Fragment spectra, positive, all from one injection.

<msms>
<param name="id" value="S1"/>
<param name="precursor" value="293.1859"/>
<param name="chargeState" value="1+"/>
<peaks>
<pt x="83.0862" i="45" label="C6H11+"/>
<pt x="108.0811" i="335" label="C7H10N+"/>
<pt x="126.0913" i="74" label="C7H12NO+"/>
<pt x="150.0913" i="119" label="C9H12NO+"/>
<pt x="168.1019" i="999" label="C9H14NO2+"/>
<pt x="169.1054" i="40"/>
<pt x="275.1741" i="33"/>
<pt x="293.1849" i="69" label="C16H25N2O3+ (precursor)"/>
</peaks>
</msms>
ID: Ion formula C16H25N2O3+; adduct and structure open. Estimated probability 0.98. tR 3.7 min.

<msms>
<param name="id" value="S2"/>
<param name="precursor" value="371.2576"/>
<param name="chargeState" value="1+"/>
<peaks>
<pt x="81.0704" i="127" label="C6H9+"/>
<pt x="93.0702" i="125" label="C7H9+"/>
<pt x="95.0861" i="224" label="C7H11+"/>
<pt x="107.0857" i="105" label="C8H11+"/>
<pt x="123.0805" i="152" label="C8H11O+"/>
<pt x="133.1012" i="135" label="C10H13+"/>
<pt x="145.1011" i="130" label="C11H13+"/>
<pt x="157.1009" i="175" label="C12H13+"/>
<pt x="159.1165" i="170" label="C12H15+"/>
<pt x="183.1170" i="109" label="C14H15+"/>
<pt x="185.1331" i="109" label="C14H17+"/>
<pt x="197.1320" i="158" label="C15H17+"/>
<pt x="211.1487" i="151" label="C16H19+"/>
<pt x="225.1636" i="111" label="C17H21+"/>
<pt x="335.2363" i="291" label="C24H31O+"/>
<pt x="353.2474" i="999" label="C24H33O2+"/>
<pt x="354.2512" i="122"/>
<pt x="371.2577" i="978" label="C24H35O3+ (precursor)"/>
</peaks>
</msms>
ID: Ion formula C24H35O3+; adduct and structure open. Class: Steroids and steroid derivatives. Estimated probability 1.00. tR 3.7 min.

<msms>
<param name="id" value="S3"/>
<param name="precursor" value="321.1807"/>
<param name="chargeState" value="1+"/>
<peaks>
<pt x="55.0550" i="78" label="C4H7+"/>
<pt x="83.0861" i="215" label="C6H11+"/>
<pt x="108.0811" i="579" label="C7H10N+"/>
<pt x="126.0915" i="448" label="C7H12NO+"/>
<pt x="134.0963" i="40"/>
<pt x="136.0757" i="175" label="C8H10NO+"/>
<pt x="150.0913" i="759" label="C9H12NO+"/>
<pt x="168.1019" i="999" label="C9H14NO2+"/>
<pt x="169.1053" i="46"/>
<pt x="178.0862" i="552" label="C10H12NO2+"/>
<pt x="196.0968" i="264" label="C10H14NO3+"/>
<pt x="233.1649" i="69" label="C14H21N2O+"/>
<pt x="261.1603" i="49" label="C15H21N2O2+"/>
<pt x="275.1752" i="314" label="C16H23N2O2+"/>
<pt x="285.1592" i="39"/>
<pt x="293.1856" i="82" label="C16H25N2O3+"/>
<pt x="303.1701" i="265" label="C17H23N2O3+"/>
<pt x="321.1807" i="87" label="C17H25N2O4+ (precursor)"/>
</peaks>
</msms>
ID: Ion C17H25N2O4+, likely [M+H]+ of C17H24N2O4; structure open. Estimated probability 0.92. tR 3.7 min.

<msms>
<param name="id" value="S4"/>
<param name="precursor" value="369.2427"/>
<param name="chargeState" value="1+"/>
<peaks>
<pt x="81.0705" i="77" label="C6H9+"/>
<pt x="93.0704" i="78" label="C7H9+"/>
<pt x="95.0861" i="107" label="C7H11+"/>
<pt x="105.0701" i="100" label="C8H9+"/>
<pt x="107.0860" i="89" label="C8H11+"/>
<pt x="119.0857" i="94" label="C9H11+"/>
<pt x="145.1008" i="74" label="C11H13+"/>
<pt x="157.1012" i="224" label="C12H13+"/>
<pt x="159.1171" i="99" label="C12H15+"/>
<pt x="169.1014" i="74" label="C13H13+"/>
<pt x="175.1113" i="185" label="C12H15O+"/>
<pt x="183.1175" i="86" label="C14H15+"/>
<pt x="195.1165" i="78" label="C15H15+"/>
<pt x="209.1327" i="133" label="C16H17+"/>
<pt x="243.1376" i="110" label="C16H19O2+"/>
<pt x="333.2211" i="138" label="C24H29O+"/>
<pt x="351.2316" i="555" label="C24H31O2+"/>
<pt x="369.2429" i="999" label="C24H33O3+ (precursor)"/>
</peaks>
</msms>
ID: Ion formula C24H33O3+; adduct and structure open. Class: Steroids and steroid derivatives. Estimated probability 1.00. tR 3.7 min.

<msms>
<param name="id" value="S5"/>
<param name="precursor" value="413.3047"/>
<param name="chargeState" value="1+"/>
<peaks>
<pt x="69.0706" i="94" label="C5H9+"/>
<pt x="81.0705" i="211" label="C6H9+"/>
<pt x="95.0860" i="103" label="C7H11+"/>
<pt x="107.0858" i="210" label="C8H11+"/>
<pt x="109.1015" i="237" label="C8H13+"/>
<pt x="121.1013" i="128" label="C9H13+"/>
<pt x="133.1017" i="130" label="C10H13+"/>
<pt x="145.1010" i="104" label="C11H13+"/>
<pt x="157.1012" i="90" label="C12H13+"/>
<pt x="171.1174" i="118" label="C13H15+"/>
<pt x="251.1792" i="86" label="C19H23+"/>
<pt x="269.1897" i="108" label="C19H25O+"/>
<pt x="279.2094" i="107"/>
<pt x="359.2728" i="87" label="C27H35+"/>
<pt x="377.2837" i="144" label="C27H37O+"/>
<pt x="395.2950" i="435" label="C27H39O2+"/>
<pt x="396.2993" i="86"/>
<pt x="413.3060" i="999" label="C27H41O3+ (precursor)"/>
</peaks>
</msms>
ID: Ion formula C27H41O3+; adduct and structure open. Estimated probability 1.00. tR 3.7 min.

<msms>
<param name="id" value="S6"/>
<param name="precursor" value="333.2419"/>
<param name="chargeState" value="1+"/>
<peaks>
<pt x="81.0704" i="284" label="C6H9+"/>
<pt x="95.0860" i="458" label="C7H11+"/>
<pt x="107.0859" i="599" label="C8H11+"/>
<pt x="109.1014" i="337" label="C8H13+"/>
<pt x="119.0857" i="263" label="C9H11+"/>
<pt x="121.1011" i="377" label="C9H13+"/>
<pt x="133.1011" i="334" label="C10H13+"/>
<pt x="145.1008" i="336" label="C11H13+"/>
<pt x="147.1171" i="291" label="C11H15+"/>
<pt x="149.1328" i="270" label="C11H17+"/>
<pt x="175.1481" i="375" label="C13H19+"/>
<pt x="183.1012" i="294" label="C10H15O3+"/>
<pt x="209.1172" i="874" label="C12H17O3+"/>
<pt x="241.1944" i="255"/>
<pt x="287.2002" i="778" label="C19H27O2+"/>
<pt x="289.2175" i="288" label="C19H29O2+"/>
<pt x="315.2317" i="498" label="C21H31O2+"/>
<pt x="333.2422" i="999" label="C21H33O3+ (precursor)"/>
</peaks>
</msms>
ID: Ion formula C21H33O3+; adduct and structure open. Estimated probability 1.00. tR 3.7 min.

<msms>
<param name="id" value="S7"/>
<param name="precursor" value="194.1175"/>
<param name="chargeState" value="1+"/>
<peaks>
<pt x="58.0659" i="188" label="C3H8N+"/>
<pt x="81.0704" i="26" label="C6H9+"/>
<pt x="83.0497" i="21"/>
<pt x="133.1012" i="25" label="C10H13+"/>
<pt x="135.0442" i="622" label="C8H7O2+"/>
<pt x="135.1169" i="24"/>
<pt x="136.0477" i="26"/>
<pt x="153.0170" i="22"/>
<pt x="179.0869" i="25"/>
<pt x="189.0431" i="25"/>
<pt x="194.1176" i="999" label="C11H16NO2+ (precursor)"/>
</peaks>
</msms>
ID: Ion formula C11H16NO2+; adduct and structure open. Estimated probability 1.00. tR 3.8 min.
Candidates for C11H16NO2 [M]+, with the chance of each: (4-carboxyphenyl)methyl-trimethylazanium, C[N+](C)(C)Cc1ccc(C(=O)O)cc1 (30%) | not listed (70%)

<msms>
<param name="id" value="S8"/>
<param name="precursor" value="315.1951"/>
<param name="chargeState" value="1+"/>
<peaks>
<pt x="81.0705" i="168" label="C6H9+"/>
<pt x="93.0704" i="150" label="C7H9+"/>
<pt x="95.0861" i="134" label="C7H11+"/>
<pt x="105.0704" i="191" label="C8H9+"/>
<pt x="107.0859" i="159" label="C8H11+"/>
<pt x="119.0859" i="172" label="C9H11+"/>
<pt x="131.0858" i="121" label="C10H11+"/>
<pt x="133.1015" i="160" label="C10H13+"/>
<pt x="145.1015" i="195" label="C11H13+"/>
<pt x="147.1170" i="186" label="C11H15+"/>
<pt x="155.0856" i="122" label="C12H11+"/>
<pt x="157.1008" i="132" label="C12H13+"/>
<pt x="171.1170" i="123" label="C13H15+"/>
<pt x="251.1792" i="167" label="C19H23+"/>
<pt x="269.1897" i="267" label="C19H25O+"/>
<pt x="297.1850" i="272" label="C20H25O2+"/>
<pt x="297.2206" i="174"/>
<pt x="315.1952" i="999" label="C20H27O3+ (precursor)"/>
</peaks>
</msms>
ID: Ion formula C20H27O3+; adduct and structure open. Estimated probability 0.99. tR 3.8 min.

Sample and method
Sample origin: Rattus norvegicus
Instrument: Q Exactive
Preparation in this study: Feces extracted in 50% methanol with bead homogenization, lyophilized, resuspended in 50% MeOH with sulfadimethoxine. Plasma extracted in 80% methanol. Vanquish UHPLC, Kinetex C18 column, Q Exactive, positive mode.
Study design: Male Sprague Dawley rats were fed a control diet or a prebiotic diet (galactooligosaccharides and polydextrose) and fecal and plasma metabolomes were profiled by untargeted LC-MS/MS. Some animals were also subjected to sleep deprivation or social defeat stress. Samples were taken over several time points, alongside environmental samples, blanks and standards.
Sleep: ad libitum
Time: time point 3
Material: feces
Method: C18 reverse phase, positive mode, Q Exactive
Latitude and longitude as deposited: 42.06 N, 87.67 W
Treatment: control diet
Strain: Sprague Dawley
Extract: methanol-water methanol-water (1:1)
Data set: ONR Primary - Stool and Plasma
